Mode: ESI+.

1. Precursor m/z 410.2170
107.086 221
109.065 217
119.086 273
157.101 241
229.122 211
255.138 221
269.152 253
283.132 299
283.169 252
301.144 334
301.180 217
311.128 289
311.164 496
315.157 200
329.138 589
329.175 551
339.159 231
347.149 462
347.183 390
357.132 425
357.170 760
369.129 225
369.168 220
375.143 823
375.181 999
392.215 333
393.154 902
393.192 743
Ion C21H32NO7+, likely [M+NH4]+ of C21H28O7; structure open. Estimated probability 0.96. tR 363 s.
Peak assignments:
107.086 = C8H11+
109.065 = C7H9O+
119.086 = C9H11+
157.101 = C12H13+
229.122 = C15H17O2+
283.169 = C19H23O2+
301.144 = C18H21O4+
301.180 = C19H25O3+
311.128 = C19H19O4+ (loss of C2H13NO3)
311.164 = C20H23O3+ (loss of CH9NO4)
329.138 = C19H21O5+ (loss of C2H11NO2)
329.175 = C20H25O4+ (loss of CH7NO3)
339.159 = C21H23O4+ (loss of H9NO3)
347.149 = C19H23O6+ (loss of C2H9NO)
357.170 = C21H25O5+ (loss of 2 H2O + NH3)
375.181 = C21H27O6+ (loss of H2O + NH3)
393.192 = C21H29O7+ (loss of NH3)

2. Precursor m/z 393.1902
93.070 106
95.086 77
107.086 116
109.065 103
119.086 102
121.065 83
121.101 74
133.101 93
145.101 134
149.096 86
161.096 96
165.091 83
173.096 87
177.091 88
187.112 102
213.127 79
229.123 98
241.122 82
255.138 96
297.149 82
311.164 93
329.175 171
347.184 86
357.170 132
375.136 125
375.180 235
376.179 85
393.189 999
Composition C21H29O7+; not identified further. Estimated probability 1.00. tR 364 s.
Peak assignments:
93.070 = C7H9+
95.086 = C7H11+
107.086 = C8H11+
109.065 = C7H9O+
119.086 = C9H11+
121.065 = C8H9O+
121.101 = C9H13+
133.101 = C10H13+
145.101 = C11H13+
149.096 = C10H13O+
161.096 = C11H13O+
165.091 = C10H13O2+
173.096 = C12H13O+
177.091 = C11H13O2+
187.112 = C13H15O+
213.127 = C15H17O+
229.123 = C15H17O2+
241.122 = C16H17O2+
255.138 = C17H19O2+
297.149 = C19H21O3+ (loss of C2H8O4)
311.164 = C20H23O3+ (loss of CH6O4)
329.175 = C20H25O4+ (loss of CH2O2 + H2O)
357.170 = C21H25O5+ (loss of 2 H2O)
375.180 = C21H27O6+ (loss of H2O)
393.189 = C21H29O7+ precursor

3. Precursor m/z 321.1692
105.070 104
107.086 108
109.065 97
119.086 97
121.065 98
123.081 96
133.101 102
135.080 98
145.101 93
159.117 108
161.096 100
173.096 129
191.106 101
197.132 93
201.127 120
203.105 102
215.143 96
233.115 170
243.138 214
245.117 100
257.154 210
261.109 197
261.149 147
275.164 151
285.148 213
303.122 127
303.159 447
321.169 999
Composition C18H25O5+; not identified further. Estimated probability 1.00. tR 364 s.
Peak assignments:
105.070 = C8H9+
107.086 = C8H11+
109.065 = C7H9O+
119.086 = C9H11+
121.065 = C8H9O+
123.081 = C8H11O+
133.101 = C10H13+
135.080 = C9H11O+
145.101 = C11H13+
159.117 = C12H15+
161.096 = C11H13O+
173.096 = C12H13O+
197.132 = C15H17+
201.127 = C14H17O+
215.143 = C15H19O+
243.138 = C16H19O2+ (loss of C2H6O3)
245.117 = C15H17O3+ (loss of C3H8O2)
257.154 = C17H21O2+ (loss of CH2O2 + H2O)
261.149 = C16H21O3+ (loss of C2H4O2)
275.164 = C17H23O3+ (loss of CH2O2)
285.148 = C18H21O3+ (loss of 2 H2O)
303.159 = C18H23O4+ (loss of H2O)
321.169 = C18H25O5+ precursor

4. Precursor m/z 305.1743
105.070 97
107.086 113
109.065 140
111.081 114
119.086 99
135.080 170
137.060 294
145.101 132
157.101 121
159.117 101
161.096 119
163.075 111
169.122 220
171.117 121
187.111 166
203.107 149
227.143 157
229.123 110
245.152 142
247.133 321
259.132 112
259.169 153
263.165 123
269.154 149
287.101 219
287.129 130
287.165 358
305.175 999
Composition C18H25O4+; not identified further. Estimated probability 0.98. tR 365 s.
Peak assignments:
105.070 = C8H9+
107.086 = C8H11+
109.065 = C7H9O+
111.081 = C7H11O+
119.086 = C9H11+
135.080 = C9H11O+
137.060 = C8H9O2+
145.101 = C11H13+
157.101 = C12H13+
159.117 = C12H15+
161.096 = C11H13O+
163.075 = C10H11O2+
169.122 = C10H17O2+
171.117 = C13H15+
187.111 = C13H15O+
203.107 = C13H15O2+
227.143 = C16H19O+ (loss of C2H6O3)
229.123 = C15H17O2+ (loss of C3H8O2)
247.133 = C15H19O3+ (loss of C3H6O)
259.169 = C17H23O2+ (loss of CH2O2)
263.165 = C16H23O3+ (loss of C2H2O)
269.154 = C18H21O2+ (loss of 2 H2O)
287.165 = C18H23O3+ (loss of H2O)
305.175 = C18H25O4+ precursor

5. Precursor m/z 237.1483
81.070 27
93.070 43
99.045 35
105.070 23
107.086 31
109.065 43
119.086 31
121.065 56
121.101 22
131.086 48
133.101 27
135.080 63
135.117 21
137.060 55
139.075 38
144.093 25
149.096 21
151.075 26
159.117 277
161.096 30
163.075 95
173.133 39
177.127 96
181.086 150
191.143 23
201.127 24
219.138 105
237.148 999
Ion C14H21O3+, likely [M+H]+ of C14H20O3; structure open. Estimated probability 0.90. tR 367 s.
Peak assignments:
81.070 = C6H9+
93.070 = C7H9+
99.045 = C5H7O2+
105.070 = C8H9+
107.086 = C8H11+
109.065 = C7H9O+
119.086 = C9H11+
121.065 = C8H9O+
121.101 = C9H13+
131.086 = C10H11+
133.101 = C10H13+
135.080 = C9H11O+
135.117 = C10H15+
137.060 = C8H9O2+
139.075 = C8H11O2+ (loss of C6H10O)
149.096 = C10H13O+ (loss of C4H8O2)
151.075 = C9H11O2+ (loss of C5H10O)
159.117 = C12H15+ (loss of C2H6O3)
161.096 = C11H13O+ (loss of C3H8O2)
163.075 = C10H11O2+ (loss of C4H10O)
173.133 = C13H17+ (loss of CH2O2 + H2O)
177.127 = C12H17O+ (loss of C2H4O2)
181.086 = C10H13O3+ (loss of C4H8)
191.143 = C13H19O+ (loss of CH2O2)
201.127 = C14H17O+ (loss of 2 H2O)
219.138 = C14H19O2+ (loss of H2O)
237.148 = C14H21O3+ precursor

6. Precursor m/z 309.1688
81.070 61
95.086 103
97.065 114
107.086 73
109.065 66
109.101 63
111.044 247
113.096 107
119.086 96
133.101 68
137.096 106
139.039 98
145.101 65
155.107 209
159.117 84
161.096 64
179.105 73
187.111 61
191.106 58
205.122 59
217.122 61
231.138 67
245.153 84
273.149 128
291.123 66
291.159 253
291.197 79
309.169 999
Ion formula probably C17H25O5+. Estimated probability 0.77. tR 368 s.
Peak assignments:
81.070 = C6H9+
95.086 = C7H11+
97.065 = C6H9O+
107.086 = C8H11+
109.065 = C7H9O+
109.101 = C8H13+
111.044 = C6H7O2+
113.096 = C7H13O+
119.086 = C9H11+
133.101 = C10H13+
137.096 = C9H13O+
139.039 = C7H7O3+
145.101 = C11H13+
155.107 = C9H15O2+
159.117 = C12H15+
161.096 = C11H13O+
187.111 = C13H15O+
191.106 = C12H15O2+
205.122 = C13H17O2+
217.122 = C14H17O2+ (loss of C3H8O3)
231.138 = C15H19O2+ (loss of C2H6O3)
273.149 = C17H21O3+ (loss of 2 H2O)
291.159 = C17H23O4+ (loss of H2O)
309.169 = C17H25O5+ precursor

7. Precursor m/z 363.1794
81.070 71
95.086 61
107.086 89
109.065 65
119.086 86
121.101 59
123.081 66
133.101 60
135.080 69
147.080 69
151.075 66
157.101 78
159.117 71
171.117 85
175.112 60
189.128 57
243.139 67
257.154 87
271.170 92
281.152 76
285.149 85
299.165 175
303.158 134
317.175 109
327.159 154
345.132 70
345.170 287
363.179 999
Composition C20H27O6+; not identified further. Estimated probability 1.00. tR 368 s.
Peak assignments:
81.070 = C6H9+
95.086 = C7H11+
107.086 = C8H11+
109.065 = C7H9O+
119.086 = C9H11+
121.101 = C9H13+
123.081 = C8H11O+
133.101 = C10H13+
135.080 = C9H11O+
147.080 = C10H11O+
151.075 = C9H11O2+
157.101 = C12H13+
159.117 = C12H15+
171.117 = C13H15+
175.112 = C12H15O+
189.128 = C13H17O+
243.139 = C16H19O2+
257.154 = C17H21O2+
271.170 = C18H23O2+ (loss of C2H4O4)
285.149 = C18H21O3+ (loss of C2H6O3)
299.165 = C19H23O3+ (loss of CH2O2 + H2O)
317.175 = C19H25O4+ (loss of CH2O2)
327.159 = C20H23O4+ (loss of 2 H2O)
345.170 = C20H25O5+ (loss of H2O)
363.179 = C20H27O6+ precursor

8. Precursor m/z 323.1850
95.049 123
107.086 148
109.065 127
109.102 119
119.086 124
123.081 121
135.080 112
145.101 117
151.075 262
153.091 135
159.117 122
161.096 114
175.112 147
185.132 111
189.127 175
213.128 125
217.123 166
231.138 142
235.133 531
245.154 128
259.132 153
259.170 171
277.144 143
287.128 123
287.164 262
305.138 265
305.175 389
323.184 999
Composition C18H27O5+; not identified further. Estimated probability 1.00. tR 377 s.
Peak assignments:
95.049 = C6H7O+
107.086 = C8H11+
109.065 = C7H9O+
109.102 = C8H13+
119.086 = C9H11+
123.081 = C8H11O+
135.080 = C9H11O+
145.101 = C11H13+
151.075 = C9H11O2+
153.091 = C9H13O2+
159.117 = C12H15+
161.096 = C11H13O+
175.112 = C12H15O+
189.127 = C13H17O+
213.128 = C15H17O+
217.123 = C14H17O2+
231.138 = C15H19O2+ (loss of C3H8O3)
235.133 = C14H19O3+ (loss of C4H8O2)
245.154 = C16H21O2+ (loss of C2H6O3)
259.170 = C17H23O2+ (loss of CH2O2 + H2O)
277.144 = C16H21O4+ (loss of C2H6O)
287.164 = C18H23O3+ (loss of 2 H2O)
305.175 = C18H25O4+ (loss of H2O)
323.184 = C18H27O5+ precursor

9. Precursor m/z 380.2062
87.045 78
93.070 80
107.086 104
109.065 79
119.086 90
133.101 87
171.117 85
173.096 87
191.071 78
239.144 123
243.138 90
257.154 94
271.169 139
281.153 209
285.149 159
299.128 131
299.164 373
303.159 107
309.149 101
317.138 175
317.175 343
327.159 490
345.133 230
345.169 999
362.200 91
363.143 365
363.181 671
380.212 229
Ion C20H30NO6+, likely [M+NH4]+ of C20H26O6; structure open. Estimated probability 0.96. tR 379 s.
Peak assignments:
87.045 = C4H7O2+
93.070 = C7H9+
107.086 = C8H11+
109.065 = C7H9O+
119.086 = C9H11+
133.101 = C10H13+
171.117 = C13H15+
173.096 = C12H13O+
191.071 = C11H11O3+
239.144 = C17H19O+
243.138 = C16H19O2+
257.154 = C17H21O2+
271.169 = C18H23O2+
281.153 = C19H21O2+ (loss of CH9NO4)
285.149 = C18H21O3+ (loss of C2H9NO3)
299.128 = C18H19O4+ (loss of C2H11NO2)
299.164 = C19H23O3+ (loss of CH7NO3)
303.159 = C18H23O4+ (loss of C2H7NO2)
309.149 = C20H21O3+ (loss of H9NO3)
317.138 = C18H21O5+ (loss of C2H9NO)
317.175 = C19H25O4+ (loss of CH5NO2)
345.169 = C20H25O5+ (loss of H2O + NH3)
363.181 = C20H27O6+ (loss of NH3)
380.212 = C20H30NO6+ precursor

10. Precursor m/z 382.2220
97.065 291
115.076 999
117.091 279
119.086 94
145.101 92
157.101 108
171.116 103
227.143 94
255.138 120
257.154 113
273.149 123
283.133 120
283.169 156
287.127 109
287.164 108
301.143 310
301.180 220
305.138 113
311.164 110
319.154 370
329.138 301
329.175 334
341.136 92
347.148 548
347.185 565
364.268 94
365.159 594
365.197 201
Ion C20H32NO6+, likely [M+NH4]+ of C20H28O6; structure open. Estimated probability 0.93. tR 382 s.
Peak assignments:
97.065 = C6H9O+
115.076 = C6H11O2+
117.091 = C6H13O2+
119.086 = C9H11+
145.101 = C11H13+
157.101 = C12H13+
171.116 = C13H15+
255.138 = C17H19O2+
257.154 = C17H21O2+
273.149 = C17H21O3+
283.133 = C18H19O3+ (loss of C2H13NO3)
287.127 = C17H19O4+ (loss of C3H13NO2)
287.164 = C18H23O3+ (loss of C2H9NO3)
301.143 = C18H21O4+ (loss of C2H11NO2)
301.180 = C19H25O3+ (loss of CH7NO3)
305.138 = C17H21O5+ (loss of C3H11NO)
311.164 = C20H23O3+ (loss of H9NO3)
319.154 = C18H23O5+ (loss of C2H9NO)
329.175 = C20H25O4+ (loss of 2 H2O + NH3)
347.185 = C20H27O5+ (loss of H2O + NH3)
365.197 = C20H29O6+ (loss of NH3)

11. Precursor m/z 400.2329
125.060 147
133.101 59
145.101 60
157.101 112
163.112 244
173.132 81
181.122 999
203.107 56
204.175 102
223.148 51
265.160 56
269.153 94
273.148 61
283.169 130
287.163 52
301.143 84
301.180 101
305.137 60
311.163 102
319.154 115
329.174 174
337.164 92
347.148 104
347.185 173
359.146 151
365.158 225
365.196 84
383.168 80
Ion C20H34NO7+, likely [M+NH4]+ of C20H30O7; structure open. Estimated probability 0.91. tR 385 s.
Peak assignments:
125.060 = C7H9O2+
133.101 = C10H13+
145.101 = C11H13+
157.101 = C12H13+
163.112 = C11H15O+
173.132 = C13H17+
181.122 = C11H17O2+
203.107 = C13H15O2+
204.175 = C14H22N+
223.148 = C17H19+
265.160 = C19H21O+
283.169 = C19H23O2+
301.143 = C18H21O4+ (loss of C2H13NO3)
301.180 = C19H25O3+ (loss of CH9NO4)
319.154 = C18H23O5+ (loss of C2H11NO2)
365.196 = C20H29O6+ (loss of H2O + NH3)

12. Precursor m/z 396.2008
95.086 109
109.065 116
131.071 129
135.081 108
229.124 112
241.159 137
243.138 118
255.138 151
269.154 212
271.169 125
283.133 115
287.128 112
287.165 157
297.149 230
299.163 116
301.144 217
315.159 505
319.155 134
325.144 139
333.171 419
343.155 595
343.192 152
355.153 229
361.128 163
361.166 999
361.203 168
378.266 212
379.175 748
Ion C20H30NO7+, likely [M+NH4]+ of C20H26O7; structure open. Estimated probability 0.95. tR 385 s.
Peak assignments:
95.086 = C7H11+
109.065 = C7H9O+
131.071 = C6H11O3+
135.081 = C9H11O+
229.124 = C15H17O2+
241.159 = C17H21O+
243.138 = C16H19O2+
255.138 = C17H19O2+
269.154 = C18H21O2+
271.169 = C18H23O2+
283.133 = C18H19O3+
287.128 = C17H19O4+
287.165 = C18H23O3+
297.149 = C19H21O3+ (loss of CH9NO4)
301.144 = C18H21O4+ (loss of C2H9NO3)
315.159 = C19H23O4+ (loss of CH7NO3)
319.155 = C18H23O5+ (loss of C2H7NO2)
325.144 = C20H21O4+ (loss of H9NO3)
333.171 = C19H25O5+ (loss of CH5NO2)
343.155 = C20H23O5+ (loss of 2 H2O + NH3)
361.166 = C20H25O6+ (loss of H2O + NH3)
379.175 = C20H27O7+ (loss of NH3)

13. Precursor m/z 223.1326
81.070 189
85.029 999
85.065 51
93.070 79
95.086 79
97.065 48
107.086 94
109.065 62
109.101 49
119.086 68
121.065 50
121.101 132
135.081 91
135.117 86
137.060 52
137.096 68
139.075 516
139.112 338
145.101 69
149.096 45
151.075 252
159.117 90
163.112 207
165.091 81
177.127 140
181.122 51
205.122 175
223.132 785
Composition C13H19O3+; not identified further. Estimated probability 1.00. tR 386 s.
Peak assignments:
81.070 = C6H9+
85.029 = C4H5O2+
85.065 = C5H9O+
93.070 = C7H9+
95.086 = C7H11+
97.065 = C6H9O+
107.086 = C8H11+
109.065 = C7H9O+
109.101 = C8H13+
119.086 = C9H11+
121.065 = C8H9O+
121.101 = C9H13+
135.081 = C9H11O+ (loss of C4H8O2)
135.117 = C10H15+ (loss of C3H4O3)
137.060 = C8H9O2+ (loss of C5H10O)
137.096 = C9H13O+ (loss of C4H6O2)
139.075 = C8H11O2+ (loss of C5H8O)
139.112 = C9H15O+ (loss of C4H4O2)
145.101 = C11H13+ (loss of C2H6O3)
149.096 = C10H13O+ (loss of C3H6O2)
151.075 = C9H11O2+ (loss of C4H8O)
159.117 = C12H15+ (loss of CH2O2 + H2O)
163.112 = C11H15O+ (loss of C2H4O2)
165.091 = C10H13O2+ (loss of C3H6O)
177.127 = C12H17O+ (loss of CH2O2)
181.122 = C11H17O2+ (loss of C2H2O)
205.122 = C13H17O2+ (loss of H2O)
223.132 = C13H19O3+ precursor

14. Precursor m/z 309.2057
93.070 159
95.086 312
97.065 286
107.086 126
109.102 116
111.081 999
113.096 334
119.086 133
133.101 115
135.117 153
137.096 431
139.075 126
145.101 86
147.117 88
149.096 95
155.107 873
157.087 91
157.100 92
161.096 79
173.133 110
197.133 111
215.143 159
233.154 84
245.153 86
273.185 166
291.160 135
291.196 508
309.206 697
Composition C18H29O4+; not identified further. Estimated probability 0.99. tR 388 s.
Peak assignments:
93.070 = C7H9+
95.086 = C7H11+
97.065 = C6H9O+
107.086 = C8H11+
109.102 = C8H13+
111.081 = C7H11O+
113.096 = C7H13O+
119.086 = C9H11+
133.101 = C10H13+
135.117 = C10H15+
137.096 = C9H13O+
139.075 = C8H11O2+
145.101 = C11H13+
147.117 = C11H15+
149.096 = C10H13O+
155.107 = C9H15O2+
161.096 = C11H13O+
173.133 = C13H17+
197.133 = C15H17+
215.143 = C15H19O+ (loss of C3H10O3)
233.154 = C15H21O2+ (loss of C3H8O2)
245.153 = C16H21O2+ (loss of C2H8O2)
273.185 = C18H25O2+ (loss of 2 H2O)
291.196 = C18H27O3+ (loss of H2O)
309.206 = C18H29O4+ precursor

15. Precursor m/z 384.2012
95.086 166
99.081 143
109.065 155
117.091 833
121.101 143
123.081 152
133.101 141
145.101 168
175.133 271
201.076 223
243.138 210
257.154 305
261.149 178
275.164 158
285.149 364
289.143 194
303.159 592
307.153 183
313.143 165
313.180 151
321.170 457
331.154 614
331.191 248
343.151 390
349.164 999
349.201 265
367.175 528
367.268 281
Ion C19H30NO7+, likely [M+NH4]+ of C19H26O7; structure open. Estimated probability 0.92. tR 388 s.
Peak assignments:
95.086 = C7H11+
99.081 = C6H11O+
109.065 = C7H9O+
117.091 = C6H13O2+
121.101 = C9H13+
123.081 = C8H11O+
133.101 = C10H13+
145.101 = C11H13+
175.133 = C9H19O3+
201.076 = C9H13O5+
243.138 = C16H19O2+
257.154 = C17H21O2+
261.149 = C16H21O3+
275.164 = C17H23O3+
285.149 = C18H21O3+ (loss of CH9NO4)
289.143 = C17H21O4+ (loss of C2H9NO3)
303.159 = C18H23O4+ (loss of CH7NO3)
313.143 = C19H21O4+ (loss of H9NO3)
321.170 = C18H25O5+ (loss of CH5NO2)
331.154 = C19H23O5+ (loss of 2 H2O + NH3)
349.164 = C19H25O6+ (loss of H2O + NH3)
367.175 = C19H27O7+ (loss of NH3)

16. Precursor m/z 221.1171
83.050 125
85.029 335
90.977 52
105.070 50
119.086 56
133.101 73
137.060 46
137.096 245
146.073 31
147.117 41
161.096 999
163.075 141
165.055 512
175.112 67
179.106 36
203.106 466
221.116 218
Composition C13H17O3+; not identified further. Estimated probability 1.00. tR 389 s.
Peak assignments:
83.050 = C5H7O+
85.029 = C4H5O2+
105.070 = C8H9+
119.086 = C9H11+
133.101 = C10H13+ (loss of C3H4O3)
137.060 = C8H9O2+ (loss of C5H8O)
137.096 = C9H13O+ (loss of C4H4O2)
147.117 = C11H15+ (loss of C2H2O3)
161.096 = C11H13O+ (loss of C2H4O2)
163.075 = C10H11O2+ (loss of C3H6O)
165.055 = C9H9O3+ (loss of C4H8)
175.112 = C12H15O+ (loss of CH2O2)
203.106 = C13H15O2+ (loss of H2O)
221.116 = C13H17O3+ precursor

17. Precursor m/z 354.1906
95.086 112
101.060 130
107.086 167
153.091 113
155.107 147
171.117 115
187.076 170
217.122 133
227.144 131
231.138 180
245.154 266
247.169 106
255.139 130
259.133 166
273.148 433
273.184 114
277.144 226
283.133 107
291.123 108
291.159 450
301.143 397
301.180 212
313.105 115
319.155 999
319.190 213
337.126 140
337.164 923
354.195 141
Ion C18H28NO6+, likely [M+NH4]+ of C18H24O6; structure open. Estimated probability 0.95. tR 394 s.
Peak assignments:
95.086 = C7H11+
101.060 = C5H9O2+
107.086 = C8H11+
153.091 = C9H13O2+
155.107 = C9H15O2+
171.117 = C13H15+
187.076 = C12H11O2+
217.122 = C14H17O2+
227.144 = C16H19O+
231.138 = C15H19O2+
245.154 = C16H21O2+
247.169 = C16H23O2+
255.139 = C17H19O2+ (loss of CH9NO4)
259.133 = C16H19O3+ (loss of C2H9NO3)
273.148 = C17H21O3+ (loss of CH7NO3)
277.144 = C16H21O4+ (loss of C2H7NO2)
283.133 = C18H19O3+ (loss of H9NO3)
291.123 = C16H19O5+ (loss of C2H9NO)
291.159 = C17H23O4+ (loss of CH5NO2)
301.143 = C18H21O4+ (loss of 2 H2O + NH3)
319.155 = C18H23O5+ (loss of H2O + NH3)
354.195 = C18H28NO6+ precursor

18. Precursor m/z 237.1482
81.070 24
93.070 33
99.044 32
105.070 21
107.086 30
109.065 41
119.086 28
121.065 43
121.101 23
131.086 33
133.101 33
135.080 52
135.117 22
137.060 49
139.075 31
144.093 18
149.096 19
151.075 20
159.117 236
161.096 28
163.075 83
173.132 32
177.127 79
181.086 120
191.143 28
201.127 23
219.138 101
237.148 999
Ion C14H21O3+, likely [M+H]+ of C14H20O3; structure open. Estimated probability 0.90. tR 396 s.
Peak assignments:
81.070 = C6H9+
93.070 = C7H9+
99.044 = C5H7O2+
105.070 = C8H9+
107.086 = C8H11+
109.065 = C7H9O+
119.086 = C9H11+
121.065 = C8H9O+
121.101 = C9H13+
131.086 = C10H11+
133.101 = C10H13+
135.080 = C9H11O+
135.117 = C10H15+
137.060 = C8H9O2+
139.075 = C8H11O2+ (loss of C6H10O)
149.096 = C10H13O+ (loss of C4H8O2)
151.075 = C9H11O2+ (loss of C5H10O)
159.117 = C12H15+ (loss of C2H6O3)
161.096 = C11H13O+ (loss of C3H8O2)
163.075 = C10H11O2+ (loss of C4H10O)
173.132 = C13H17+ (loss of CH2O2 + H2O)
177.127 = C12H17O+ (loss of C2H4O2)
181.086 = C10H13O3+ (loss of C4H8)
191.143 = C13H19O+ (loss of CH2O2)
201.127 = C14H17O+ (loss of 2 H2O)
219.138 = C14H19O2+ (loss of H2O)
237.148 = C14H21O3+ precursor

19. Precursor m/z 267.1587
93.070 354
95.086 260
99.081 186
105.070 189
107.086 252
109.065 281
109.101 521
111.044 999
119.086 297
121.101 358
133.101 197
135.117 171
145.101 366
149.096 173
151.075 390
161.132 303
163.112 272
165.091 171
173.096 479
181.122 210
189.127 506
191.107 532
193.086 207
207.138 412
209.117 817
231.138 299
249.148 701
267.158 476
Ion C15H23O4+, likely [M+H]+ of C15H22O4; structure open. Estimated probability 0.80. tR 396 s.
Peak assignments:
93.070 = C7H9+
95.086 = C7H11+
99.081 = C6H11O+
105.070 = C8H9+
107.086 = C8H11+
109.065 = C7H9O+
109.101 = C8H13+
111.044 = C6H7O2+
119.086 = C9H11+
121.101 = C9H13+
133.101 = C10H13+
135.117 = C10H15+
145.101 = C11H13+
149.096 = C10H13O+
151.075 = C9H11O2+
161.132 = C12H17+
163.112 = C11H15O+
165.091 = C10H13O2+
173.096 = C12H13O+ (loss of C3H10O3)
181.122 = C11H17O2+ (loss of C4H6O2)
189.127 = C13H17O+ (loss of C2H6O3)
191.107 = C12H15O2+ (loss of C3H8O2)
193.086 = C11H13O3+ (loss of C4H10O)
207.138 = C13H19O2+ (loss of C2H4O2)
209.117 = C12H17O3+ (loss of C3H6O)
231.138 = C15H19O2+ (loss of 2 H2O)
249.148 = C15H21O3+ (loss of H2O)
267.158 = C15H23O4+ precursor

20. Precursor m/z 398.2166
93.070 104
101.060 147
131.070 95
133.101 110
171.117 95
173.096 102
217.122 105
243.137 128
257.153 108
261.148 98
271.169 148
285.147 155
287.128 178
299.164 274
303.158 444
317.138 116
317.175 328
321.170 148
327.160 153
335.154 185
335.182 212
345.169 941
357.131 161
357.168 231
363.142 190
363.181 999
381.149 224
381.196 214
Ion C20H32NO7+, likely [M+NH4]+ of C20H28O7; structure open. Estimated probability 0.97. tR 399 s.
Peak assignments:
93.070 = C7H9+
101.060 = C5H9O2+
131.070 = C6H11O3+
133.101 = C10H13+
171.117 = C13H15+
173.096 = C12H13O+
217.122 = C14H17O2+
257.153 = C17H21O2+
261.148 = C16H21O3+
271.169 = C18H23O2+
287.128 = C17H19O4+
317.175 = C19H25O4+ (loss of CH7NO3)
321.170 = C18H25O5+ (loss of C2H7NO2)
327.160 = C20H23O4+ (loss of H9NO3)
345.169 = C20H25O5+ (loss of 2 H2O + NH3)
363.181 = C20H27O6+ (loss of H2O + NH3)

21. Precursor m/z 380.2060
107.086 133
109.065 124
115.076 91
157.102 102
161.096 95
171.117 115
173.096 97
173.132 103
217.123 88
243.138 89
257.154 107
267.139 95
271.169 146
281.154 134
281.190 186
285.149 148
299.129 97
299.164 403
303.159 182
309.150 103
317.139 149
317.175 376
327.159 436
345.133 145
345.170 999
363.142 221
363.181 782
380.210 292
Ion C20H30NO6+, likely [M+NH4]+ of C20H26O6; structure open. Estimated probability 0.96. tR 400 s.
Peak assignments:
107.086 = C8H11+
109.065 = C7H9O+
115.076 = C6H11O2+
157.102 = C12H13+
161.096 = C11H13O+
171.117 = C13H15+
173.096 = C12H13O+
173.132 = C13H17+
217.123 = C14H17O2+
243.138 = C16H19O2+
257.154 = C17H21O2+
267.139 = C18H19O2+
271.169 = C18H23O2+
281.154 = C19H21O2+ (loss of CH9NO4)
285.149 = C18H21O3+ (loss of C2H9NO3)
299.129 = C18H19O4+ (loss of C2H11NO2)
299.164 = C19H23O3+ (loss of CH7NO3)
303.159 = C18H23O4+ (loss of C2H7NO2)
309.150 = C20H21O3+ (loss of H9NO3)
317.139 = C18H21O5+ (loss of C2H9NO)
317.175 = C19H25O4+ (loss of CH5NO2)
327.159 = C20H23O4+ (loss of 2 H2O + NH3)
345.170 = C20H25O5+ (loss of H2O + NH3)
363.181 = C20H27O6+ (loss of NH3)
380.210 = C20H30NO6+ precursor

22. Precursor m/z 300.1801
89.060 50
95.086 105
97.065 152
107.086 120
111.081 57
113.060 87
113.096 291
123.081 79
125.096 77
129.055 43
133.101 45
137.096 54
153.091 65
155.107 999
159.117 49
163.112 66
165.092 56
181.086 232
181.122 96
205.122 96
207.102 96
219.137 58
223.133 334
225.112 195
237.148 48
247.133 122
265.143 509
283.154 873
Ion C15H26NO5+, likely [M+NH4]+ of C15H22O5; structure open. Estimated probability 0.99. tR 401 s.
Peak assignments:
89.060 = C4H9O2+
95.086 = C7H11+
97.065 = C6H9O+
107.086 = C8H11+
111.081 = C7H11O+
113.060 = C6H9O2+
113.096 = C7H13O+
123.081 = C8H11O+
125.096 = C8H13O+
129.055 = C6H9O3+
133.101 = C10H13+
137.096 = C9H13O+
153.091 = C9H13O2+
155.107 = C9H15O2+
159.117 = C12H15+
163.112 = C11H15O+
165.092 = C10H13O2+
181.086 = C10H13O3+
181.122 = C11H17O2+
205.122 = C13H17O2+ (loss of C2H9NO3)
207.102 = C12H15O3+ (loss of C3H11NO2)
219.137 = C14H19O2+ (loss of CH7NO3)
223.133 = C13H19O3+ (loss of C2H7NO2)
225.112 = C12H17O4+ (loss of C3H9NO)
247.133 = C15H19O3+ (loss of 2 H2O + NH3)
265.143 = C15H21O4+ (loss of H2O + NH3)
283.154 = C15H23O5+ (loss of NH3)

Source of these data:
Source given for the study: environmental samples
MS platform: Q Exactive
Preparation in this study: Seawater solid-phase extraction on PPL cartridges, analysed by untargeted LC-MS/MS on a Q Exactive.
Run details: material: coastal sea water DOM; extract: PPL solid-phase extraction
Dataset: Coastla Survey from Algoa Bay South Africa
